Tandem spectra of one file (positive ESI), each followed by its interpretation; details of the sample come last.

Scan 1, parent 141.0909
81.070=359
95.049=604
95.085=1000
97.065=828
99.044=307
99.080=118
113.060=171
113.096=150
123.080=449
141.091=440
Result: Composition C8H13O2+; not identified further. RT = 1.9 min.
Peaks:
  81.070 = C6H9+ (C2H4O2 lost)
  95.049 = C6H7O+ (C2H6O lost)
  95.085 = C7H11+ (CH2O2 lost)
  97.065 = C6H9O+ (C2H4O lost)
  99.044 = C5H7O2+ (C3H6 lost)
  99.080 = C6H11O+ (C2H2O lost)
  113.060 = C6H9O2+ (C2H4 lost)
  113.096 = C7H13O+ (CO lost)
  141.091 = precursor

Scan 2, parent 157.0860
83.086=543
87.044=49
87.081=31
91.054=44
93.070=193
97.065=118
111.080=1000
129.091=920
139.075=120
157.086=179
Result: Composition C8H13O3+; not identified further. RT = 1.9 min.
Peaks:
  83.086 = C6H11+ (C2H2O3 lost)
  87.044 = C4H7O2+ (C4H6O lost)
  91.054 = C7H7+ (CH6O3 lost)
  93.070 = C7H9+ (CH2O2 + H2O lost)
  97.065 = C6H9O+ (C2H4O2 lost)
  111.080 = C7H11O+ (CH2O2 lost)
  129.091 = C7H13O2+ (CO lost)
  139.075 = C8H11O2+ (H2O lost)
  157.086 = precursor

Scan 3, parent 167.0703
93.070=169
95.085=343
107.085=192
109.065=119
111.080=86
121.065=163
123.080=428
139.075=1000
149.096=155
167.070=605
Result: Level 3: related to the [M+H]+ ion of Cantharidin, CC12C(=O)OC(=O)C1(C)C1CCC2O1, with -CH2O (-30.0106 Da). That gives C9H10O3 ([M+H]+). The formula is firmer than the structure. RT = 2.0 min.
Peaks:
  93.070 = C7H9+ (C2H2O3 lost)
  95.085 = C7H11+ (C2O3 lost)
  109.065 = C7H9O+ (C2H2O2 lost)
  111.080 = C7H11O+ (C2O2 lost)
  121.065 = C8H9O+ (CH2O2 lost)
  139.075 = C8H11O2+ (CO lost)
  167.070 = precursor

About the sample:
Source given for the study: Homo sapiens
Instrument: Q Exactive
Material: surface swab
Extract: ethanol
Setting: house
Data set: Homechem LCMS data
